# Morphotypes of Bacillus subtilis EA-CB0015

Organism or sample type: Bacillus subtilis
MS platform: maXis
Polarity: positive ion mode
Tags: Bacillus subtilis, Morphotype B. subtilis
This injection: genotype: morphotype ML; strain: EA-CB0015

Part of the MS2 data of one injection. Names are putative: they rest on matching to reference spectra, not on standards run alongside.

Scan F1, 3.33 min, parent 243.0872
#1 103.0486	3
#2 105.0699	5
#3 118.0694	5
#4 120.0625	4
#5 130.0646	4 "C9H8N+ (C3H3N3O2 lost)"
#6 140.1100	4
#7 143.0617	3
#8 145.0726	5
#9 160.9932	4
#10 161.0762	3
#11 166.1076	5
#12 170.0706	27 "C10H8N3+ (C2H3NO2 lost)"
#13 171.0789	7
#14 172.0868	100 "C10H10N3+ (C2HNO2 lost)"
#15 173.0877	16
#16 177.0256	3
#17 178.9535	4
#18 180.0536	5
#19 190.0986	4
#20 191.0960	4
#21 196.0460	4
#22 198.0662	58 "C11H8N3O+ (CH3NO lost)"
#23 199.0701	9
#24 199.1023	5
#25 200.0826	18 "C11H10N3O+ (HNCO lost)"
#26 201.0870	5
#27 212.0970	4
#28 216.0769	84 "C11H10N3O2+ (HCN lost)"
#29 217.0715	11
#30 218.0981	4
#31 227.0695	4
#32 243.0865	80 "C12H11N4O2+ (precursor)"
Assignment: C12H10N4O2, [M+H]+: lumichrome or an isomer (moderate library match). Cc1cc2nc3nc(O)nc(O)c3nc2cc1C

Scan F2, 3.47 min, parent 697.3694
#1 141.1035	3
#2 169.0966	14 "C8H13N2O2+"
#3 183.1131	2
#4 189.1083	2
#5 200.1400	4 "C9H18N3O2+"
#6 203.0975	3
#7 228.1319	3
#8 238.1224	4
#9 255.1430	3
#10 271.1732	2
#11 283.1394	100
#12 284.1403	15
#13 284.1738	4
#14 302.1494	28
#15 303.1517	4
#16 319.1176	2
#17 342.1727	2
#18 350.2142	3
#19 351.1756	3
#20 351.1982	4
#21 368.2305	16
#22 369.2348	4
#23 379.1832	2
#24 383.0935	2
#25 391.2209	3
#26 396.2231	20
#27 397.2355	5
#28 415.2399	2
#29 493.2717	2
#30 512.2734	2
#31 538.2859	2
#32 614.7659	3
#33 622.0279	6
#34 679.5092	10
#35 679.9729	2
#36 697.3758	6 "C34H49N8O8+ (precursor)"
Assignment: Ion C34H49N8O8+, likely [M+H]+ of C34H48N8O8; structure open. Confidence 0.95.
Structure candidates for C34H48N8O8 [M+H]+, most likely first: 17% CCC(C)C(NC(=O)C(CC(N)=O)NC(=O)C(C)NC(=O)C1CCCN1)C(=O)N1CCCC1C(=O)NC(Cc1c[nH]c2ccccc12)C(=O)O (in silico); 83% other

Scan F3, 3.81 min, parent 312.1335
#1 116.9244	3
#2 118.0677	6
#3 134.0690	3
#4 144.0804	3
#5 146.0622	12
#6 156.0811	43 "C11H10N+ (C6H8N2O3 lost)"
#7 157.0825	5
#8 168.0812	12 "C12H10N+ (C5H8N2O3 lost)"
#9 170.0972	4 "C12H12N+ (C5H6N2O3 lost)"
#10 180.0847	8
#11 181.0838	4
#12 182.0605	4
#13 182.1017	4
#14 188.0690	13
#15 194.0940	18 "C9H12N3O2+ (C8H6O lost)"
#16 195.0973	4
#17 196.1099	4
#18 197.1079	3
#19 200.0710	4
#20 206.0919	3
#21 207.0908	5 "C14H11N2+ (C3H7NO3 lost)"
#22 221.1069	3
#23 222.0924	6 "C15H12NO+ (C2H6N2O2 lost)"
#24 223.0857	8 "C14H11N2O+ (C3H7NO2 lost)"
#25 230.1415	6
#26 234.0877	5 "C11H12N3O3+ (C6H6 lost)"
#27 240.1065	4
#28 241.0997	3
#29 249.1037	9 "C16H13N2O+ (CH5NO2 lost)"
#30 266.1328	3
#31 267.1134	3
#32 277.0965	4 "C17H13N2O2+ (H2O + NH3 lost)"
#33 295.0425	3
#34 295.1084	100 "C17H15N2O3+ (NH3 lost)"
#35 296.1110	12
#36 312.1318	18 "C17H18N3O3+ (precursor)"
Assignment: The ion is C17H18N3O3+. Confidence 0.99.

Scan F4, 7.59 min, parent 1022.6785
#1 199.1792	25
#2 201.1250	19
#3 227.1750	44 "C12H23N2O2+"
#4 229.1211	28
#5 243.1336	13
#6 245.1856	12 "C12H25N2O3+"
#7 281.2206	12
#8 326.2416	16 "C12H32N5O5+"
#9 328.1866	51
#10 338.2337	46
#11 342.2058	26
#12 356.2423	27
#13 360.2123	19
#14 395.2673	21
#15 433.3089	12
#16 441.2680	85
#17 442.2686	16
#18 451.3197	42
#19 452.3161	13
#20 455.2796	29
#21 459.2814	19
#22 469.3264	47
#23 554.3569	34
#24 554.4124	16
#25 564.4026	31
#26 582.4134	41
#27 583.4116	15
#28 663.4612	17
#29 667.4315	13
#30 685.4523	100
#31 686.4596	35
#32 687.4520	13
#33 697.4407	15
#34 698.4448	14
#35 909.5885	20
#36 1022.6796	72 "C52H92N7O13+ (precursor)"
Assignment: Level 3: C52H91N7O13 | [M+H]+ | Surfactin B or isomer | CC(C)CCCCCCCCC1CC(=O)NC(CCC(=O)O)C(=O)NC(CC(C)C)C(=O)NC(CC(C)C)C(=O)NC(C(C)C)C(=O)NC(CC(=O)O)C(=O)NC(CC(C)C)C(=O)NC(CC(C)C)C(=O)O1 The spectrum does not place double bonds or branches.

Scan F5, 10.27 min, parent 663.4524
#1 383.1384	9 "C22H24O4P+"
#2 384.1406	2
#3 439.2017	40 "C26H32O4P+"
#4 440.2077	9
#5 495.2643	100 "C30H40O4P+ (C12H24 lost)"
#6 496.2672	33
#7 497.2726	4
#8 551.3273	57 "C34H48O4P+ (C8H16 lost)"
#9 552.3300	19
#10 553.3337	3
#11 607.3903	23 "C38H56O4P+ (C4H8 lost)"
#12 608.3942	9
#13 609.3950	2
#14 663.4532	6 "C42H64O4P+ (precursor)"
Assignment: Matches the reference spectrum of Tris(2,4-di-tert-butylphenyl)phosphate. Formula C42H63O4P, ion [M+H]+, structure CC(C)(C)c1ccc(OP(=O)(Oc2ccc(C(C)(C)C)cc2C(C)(C)C)Oc2ccc(C(C)(C)C)cc2C(C)(C)C)c(C(C)(C)C)c1.
